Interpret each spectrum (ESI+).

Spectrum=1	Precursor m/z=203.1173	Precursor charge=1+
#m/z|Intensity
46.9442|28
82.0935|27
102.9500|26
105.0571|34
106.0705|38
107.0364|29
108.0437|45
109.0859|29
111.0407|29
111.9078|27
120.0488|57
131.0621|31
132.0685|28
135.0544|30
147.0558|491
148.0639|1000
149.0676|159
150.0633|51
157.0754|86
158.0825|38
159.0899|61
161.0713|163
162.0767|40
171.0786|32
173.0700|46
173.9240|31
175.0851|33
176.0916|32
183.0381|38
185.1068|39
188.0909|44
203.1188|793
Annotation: C12H15N2O+; most likely C12H14N2O as [M+H]+. No structure assigned. Likely class: Benzimidazoles. It comes off at 3.8 min.
Peaks:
- 108.0437 = C6H6NO+ (C6H9N lost)
- 147.0558 = C8H7N2O+ (C4H8 lost)
- 157.0754 = C10H9N2+ (C2H6O lost)
- 159.0899 = C10H11N2+ (C2H4O lost)
- 161.0713 = C9H9N2O+ (C3H6 lost)
- 173.0700 = C10H9N2O+ (C2H6 lost)
- 203.1188 = C12H15N2O+ precursor

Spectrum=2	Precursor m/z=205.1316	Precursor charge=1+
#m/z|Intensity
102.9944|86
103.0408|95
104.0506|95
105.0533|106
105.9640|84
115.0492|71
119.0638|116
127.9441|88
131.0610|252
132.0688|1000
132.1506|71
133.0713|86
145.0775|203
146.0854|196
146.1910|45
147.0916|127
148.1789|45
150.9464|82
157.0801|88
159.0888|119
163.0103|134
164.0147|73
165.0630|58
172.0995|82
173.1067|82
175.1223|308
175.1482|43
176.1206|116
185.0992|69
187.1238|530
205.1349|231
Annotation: C12H17N2O+; most likely C12H16N2O as [M+H]+. No structure assigned. Likely class: Benzimidazoles. It comes off at 1.7 min.
Peaks:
- 104.0506 = C7H6N+
- 131.0610 = C8H7N2+ (C4H10O lost)
- 145.0775 = C9H9N2+ (C3H8O lost)
- 147.0916 = C9H11N2+ (C3H6O lost)
- 173.1067 = C11H13N2+ (CH4O lost)
- 175.1223 = C11H15N2+ (CH2O lost)
- 187.1238 = C12H15N2+ (H2O lost)
- 205.1349 = C12H17N2O+ precursor
Structure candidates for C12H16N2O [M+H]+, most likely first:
- CC(CO)CCc1nc2ccccc2[nH]1 (in silico), p=0.08
- 5-(1H-benzimidazol-2-yl)pentan-1-ol, OCCCCCc1nc2ccccc2[nH]1, p=0.07
- other, p=0.85

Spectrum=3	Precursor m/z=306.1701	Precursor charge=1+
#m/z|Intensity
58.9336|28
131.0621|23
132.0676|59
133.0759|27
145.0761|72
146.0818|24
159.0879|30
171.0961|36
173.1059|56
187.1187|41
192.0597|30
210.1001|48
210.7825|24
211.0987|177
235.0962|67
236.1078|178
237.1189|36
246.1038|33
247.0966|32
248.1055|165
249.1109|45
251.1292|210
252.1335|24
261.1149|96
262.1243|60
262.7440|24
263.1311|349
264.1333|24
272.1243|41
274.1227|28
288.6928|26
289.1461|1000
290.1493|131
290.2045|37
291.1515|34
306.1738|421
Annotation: C18H20N5+; most likely C18H19N5 as [M+H]+. No structure assigned. It comes off at 2.7 min.
Peaks:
- 145.0761 = C9H9N2+
- 173.1059 = C11H13N2+
- 210.1001 = C13H12N3+ (C5H8N2 lost)
- 211.0987 = C12H11N4+ (C6H9N lost)
- 235.0962 = C14H11N4+ (C4H9N lost)
- 251.1292 = C15H15N4+ (C3H5N lost)
- 261.1149 = C16H13N4+ (C2H7N lost)
- 263.1311 = C16H15N4+ (C2H5N lost)
- 289.1461 = C18H17N4+ (NH3 lost)
- 306.1738 = C18H20N5+ precursor

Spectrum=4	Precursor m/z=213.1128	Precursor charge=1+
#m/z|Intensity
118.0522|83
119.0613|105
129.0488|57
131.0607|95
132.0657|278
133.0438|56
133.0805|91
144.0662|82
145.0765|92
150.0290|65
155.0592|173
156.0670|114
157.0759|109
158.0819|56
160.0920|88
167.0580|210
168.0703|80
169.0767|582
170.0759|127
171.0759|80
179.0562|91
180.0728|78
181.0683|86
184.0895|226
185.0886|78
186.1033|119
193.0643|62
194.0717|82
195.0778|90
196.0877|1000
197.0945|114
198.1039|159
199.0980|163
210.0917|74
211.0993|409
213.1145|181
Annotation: C12H13N4+; most likely C12H12N4 as [M+H]+. No structure assigned. It comes off at 0.5 min.
Peaks:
- 119.0613 = C7H7N2+ (C5H6N2 lost)
- 131.0607 = C8H7N2+ (C4H6N2 lost)
- 145.0765 = C9H9N2+ (C3H4N2 lost)
- 155.0592 = C10H7N2+ (C2H6N2 lost)
- 157.0759 = C10H9N2+ (C2H4N2 lost)
- 169.0767 = C11H9N2+ (CH4N2 lost)
- 186.1033 = C11H12N3+ (HCN lost)
- 196.0877 = C12H10N3+ (NH3 lost)
- 199.0980 = C11H11N4+ (CH2 lost)
- 213.1145 = C12H13N4+ precursor
Structure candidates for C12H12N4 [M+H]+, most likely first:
- NC1=CC=C2C(N)=CC=C3C(N)=CC=C1N23, p=0.07
- NC1=CC2=CC(N)=CC3=CC(N)=CC(=C1)N23, p=0.04
- other, p=0.89

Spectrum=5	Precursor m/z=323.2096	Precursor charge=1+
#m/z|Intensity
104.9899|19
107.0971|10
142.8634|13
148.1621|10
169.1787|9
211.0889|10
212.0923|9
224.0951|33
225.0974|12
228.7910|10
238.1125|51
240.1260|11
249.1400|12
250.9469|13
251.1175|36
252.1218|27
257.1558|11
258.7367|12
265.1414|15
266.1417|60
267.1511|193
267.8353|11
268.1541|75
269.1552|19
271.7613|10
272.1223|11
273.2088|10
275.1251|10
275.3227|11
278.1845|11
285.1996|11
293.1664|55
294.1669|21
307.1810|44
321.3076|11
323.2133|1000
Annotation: C21H27N2O+; most likely C21H26N2O as [M+H]+. No structure assigned. It comes off at 5.3 min.
Peaks:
- 211.0889 = C13H11N2O+
- 249.1400 = C17H17N2+ (C4H10O lost)
- 251.1175 = C16H15N2O+ (C5H12 lost)
- 267.1511 = C17H19N2O+ (C4H8 lost)
- 293.1664 = C19H21N2O+ (C2H6 lost)
- 307.1810 = C20H23N2O+ (CH4 lost)
- 323.2133 = C21H27N2O+ precursor
Structure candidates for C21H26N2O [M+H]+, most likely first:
- 4-(1H-benzimidazol-2-yl)-2,6-ditert-butylphenol, CC(C)(C)c1cc(-c2nc3ccccc3[nH]2)cc(C(C)(C)C)c1O, p=0.48
- 2-(1H-benzimidazol-2-yl)-4,6-ditert-butylphenol, CC(C)(C)c1cc(-c2nc3ccccc3[nH]2)c(O)c(C(C)(C)C)c1, p=0.04
- other, p=0.48

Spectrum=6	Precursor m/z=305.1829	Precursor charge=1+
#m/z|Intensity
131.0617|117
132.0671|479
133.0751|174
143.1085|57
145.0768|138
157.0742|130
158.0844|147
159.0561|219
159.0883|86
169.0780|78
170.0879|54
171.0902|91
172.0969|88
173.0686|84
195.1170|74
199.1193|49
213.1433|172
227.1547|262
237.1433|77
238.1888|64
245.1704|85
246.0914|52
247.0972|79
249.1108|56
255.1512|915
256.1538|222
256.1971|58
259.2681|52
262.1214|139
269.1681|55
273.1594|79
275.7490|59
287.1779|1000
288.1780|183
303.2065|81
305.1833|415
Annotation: C17H25N2O3+; most likely C17H24N2O3 as [M+H]+. No structure assigned. It comes off at 4.1 min.
Peaks:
- 131.0617 = C8H7N2+
- 132.0671 = C5H10NO3+
- 133.0751 = C8H9N2+
- 143.1085 = C8H15O2+
- 145.0768 = C9H9N2+
- 157.0742 = C10H9N2+
- 159.0561 = C9H7N2O+
- 171.0902 = C11H11N2+
- 172.0969 = C8H14NO3+
- 195.1170 = C15H15+
- 227.1547 = C15H19N2+ (C2H6O3 lost)
- 255.1512 = C16H19N2O+ (CH6O2 lost)
- 273.1594 = C16H21N2O2+ (CH4O lost)
- 287.1779 = C17H23N2O2+ (H2O lost)
- 305.1833 = C17H25N2O3+ precursor

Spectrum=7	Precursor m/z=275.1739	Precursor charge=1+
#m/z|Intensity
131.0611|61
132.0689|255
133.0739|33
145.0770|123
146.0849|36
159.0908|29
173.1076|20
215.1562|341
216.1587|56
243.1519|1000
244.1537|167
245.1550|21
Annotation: C16H23N2O2+; most likely C16H22N2O2 as [M+H]+. No structure assigned. It comes off at 3.8 min.
Peaks:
- 131.0611 = C8H7N2+
- 145.0770 = C9H9N2+
- 215.1562 = C14H19N2+ (C2H4O2 lost)
- 243.1519 = C15H19N2O+ (CH4O lost)
Structure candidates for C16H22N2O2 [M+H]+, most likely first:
- COC(=O)CCCCCCCc1nc2ccccc2[nH]1 (in silico), p=0.22
- other, p=0.78

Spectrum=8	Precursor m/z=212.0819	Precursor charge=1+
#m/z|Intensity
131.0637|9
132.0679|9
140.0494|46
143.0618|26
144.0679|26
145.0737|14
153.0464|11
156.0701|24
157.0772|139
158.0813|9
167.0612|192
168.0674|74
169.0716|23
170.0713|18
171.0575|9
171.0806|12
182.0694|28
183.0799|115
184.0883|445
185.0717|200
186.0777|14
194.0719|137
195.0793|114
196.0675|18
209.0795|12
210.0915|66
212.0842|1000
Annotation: C12H10N3O+; most likely C12H9N3O as [M+H]+. No structure assigned. It comes off at 3.1 min.
Peaks:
- 140.0494 = C10H6N+ (C2H4N2O lost)
- 143.0618 = C9H7N2+ (C3H3NO lost)
- 157.0772 = C10H9N2+ (C2HNO lost)
- 167.0612 = C11H7N2+ (CH3NO lost)
- 182.0694 = C11H8N3+ (CH2O lost)
- 184.0883 = C11H10N3+ (CO lost)
- 185.0717 = C11H9N2O+ (HCN lost)
- 194.0719 = C12H8N3+ (H2O lost)
- 212.0842 = C12H10N3O+ precursor

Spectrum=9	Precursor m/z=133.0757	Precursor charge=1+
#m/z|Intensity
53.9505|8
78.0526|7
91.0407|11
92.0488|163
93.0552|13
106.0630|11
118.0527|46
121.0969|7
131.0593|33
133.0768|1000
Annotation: Ion formula C8H9N2+; adduct and structure open. It comes off at 0.6 min.
Peaks:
- 92.0488 = C6H6N+ (C2H3N lost)
- 133.0768 = C8H9N2+ precursor

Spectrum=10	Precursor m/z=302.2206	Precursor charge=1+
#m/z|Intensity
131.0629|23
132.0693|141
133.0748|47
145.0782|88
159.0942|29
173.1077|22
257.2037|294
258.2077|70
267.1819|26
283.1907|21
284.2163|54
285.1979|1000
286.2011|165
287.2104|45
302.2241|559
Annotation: C18H28N3O+; most likely C18H27N3O as [M+H]+. No structure assigned. It comes off at 3.8 min.
Peaks:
- 257.2037 = C17H25N2+ (CH3NO lost)
- 285.1979 = C18H25N2O+ (NH3 lost)
- 302.2241 = C18H28N3O+ precursor
Structure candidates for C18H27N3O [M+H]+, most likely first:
- NC(=O)CCCCCCCCCCc1nc2ccccc2[nH]1 (in silico), p=0.21
- other, p=0.79

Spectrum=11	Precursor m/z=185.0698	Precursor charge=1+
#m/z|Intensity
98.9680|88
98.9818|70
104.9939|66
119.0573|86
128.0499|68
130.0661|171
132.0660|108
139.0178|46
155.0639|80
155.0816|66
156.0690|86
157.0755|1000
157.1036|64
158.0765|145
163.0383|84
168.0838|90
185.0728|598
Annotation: C11H9N2O+; most likely C11H8N2O as [M+H]+. No structure assigned. It comes off at 2.8 min.
Peaks:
- 128.0499 = C9H6N+ (C2H3NO lost)
- 130.0661 = C9H8N+ (C2HNO lost)
- 157.0755 = C10H9N2+ (CO lost)
- 185.0728 = C11H9N2O+ precursor
Structure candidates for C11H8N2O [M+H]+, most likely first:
- Fuberidazole, c1coc(-c2nc3ccccc3[nH]2)c1, p=0.44
- other, p=0.56

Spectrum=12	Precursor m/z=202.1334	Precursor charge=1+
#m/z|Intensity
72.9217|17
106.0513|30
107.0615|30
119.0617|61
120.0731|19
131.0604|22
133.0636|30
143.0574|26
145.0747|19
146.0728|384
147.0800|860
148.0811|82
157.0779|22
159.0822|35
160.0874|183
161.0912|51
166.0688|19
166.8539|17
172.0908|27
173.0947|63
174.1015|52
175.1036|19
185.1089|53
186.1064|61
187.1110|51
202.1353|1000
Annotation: C12H16N3+; most likely C12H15N3 as [M+H]+. No structure assigned. It comes off at 2.7 min.
Peaks:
- 119.0617 = C7H7N2+ (C5H9N lost)
- 146.0728 = C8H8N3+ (C4H8 lost)
- 160.0874 = C9H10N3+ (C3H6 lost)
- 174.1015 = C10H12N3+ (C2H4 lost)
- 185.1089 = C12H13N2+ (NH3 lost)
- 202.1353 = C12H16N3+ precursor
Structure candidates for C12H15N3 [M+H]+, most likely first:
- 7,8,9,10-tetrahydro-6H-azepino[1,2-a]benzimidazol-4-amine, Nc1cccc2c1nc1n2CCCCC1, p=0.24
- 7,8,9,10-tetrahydro-6H-azepino[1,2-a]benzimidazol-3-amine, Nc1ccc2c(c1)nc1n2CCCCC1, p=0.22
- Nc1ccc2nc3n(c2c1)CCCCC3 (in silico), p=0.03
- other, p=0.51

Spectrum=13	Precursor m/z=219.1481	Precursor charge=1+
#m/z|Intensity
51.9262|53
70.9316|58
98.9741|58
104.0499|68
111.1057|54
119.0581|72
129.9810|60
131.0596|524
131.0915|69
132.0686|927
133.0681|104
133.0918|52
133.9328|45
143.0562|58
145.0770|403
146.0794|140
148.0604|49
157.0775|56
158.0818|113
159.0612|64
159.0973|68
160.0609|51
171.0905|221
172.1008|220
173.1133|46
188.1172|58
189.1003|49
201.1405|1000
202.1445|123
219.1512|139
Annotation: C13H19N2O+; most likely C13H18N2O as [M+H]+. No structure assigned. Likely class: Benzimidazoles. It comes off at 3.6 min.
Peaks:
- 104.0499 = C7H6N+
- 131.0596 = C8H7N2+ (C5H12O lost)
- 145.0770 = C9H9N2+ (C4H10O lost)
- 157.0775 = C10H9N2+ (C3H10O lost)
- 171.0905 = C11H11N2+ (C2H8O lost)
- 189.1003 = C11H13N2O+ (C2H6 lost)
- 201.1405 = C13H17N2+ (H2O lost)
- 219.1512 = C13H19N2O+ precursor

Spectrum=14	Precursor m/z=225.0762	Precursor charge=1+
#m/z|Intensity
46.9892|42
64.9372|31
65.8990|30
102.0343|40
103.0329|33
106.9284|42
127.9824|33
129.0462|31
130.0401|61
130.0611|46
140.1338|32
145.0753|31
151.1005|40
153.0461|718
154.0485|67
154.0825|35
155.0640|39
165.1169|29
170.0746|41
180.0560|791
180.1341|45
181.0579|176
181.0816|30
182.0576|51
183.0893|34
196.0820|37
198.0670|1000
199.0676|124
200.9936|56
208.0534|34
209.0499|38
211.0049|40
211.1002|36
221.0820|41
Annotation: C12H9N4O+; most likely C12H8N4O as [M+H]+. No structure assigned. It comes off at 3.9 min.
Peaks:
- 130.0401 = C7H4N3+ (C5H5NO lost)
- 180.0560 = C11H6N3+ (CH3NO lost)
- 198.0670 = C11H8N3O+ (HCN lost)

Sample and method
Instrument: impact
Preparation in this study: Sea surface water extracted on C18 or carbon solid phase; aerosol collected as sea spray; injections of 5-20 uL; reversed-phase LC on Bruker maXis Impact QTOF.
This injection: extract: carbon solid-phase filter; method: injection 20 uL; material: sea surface water
Project: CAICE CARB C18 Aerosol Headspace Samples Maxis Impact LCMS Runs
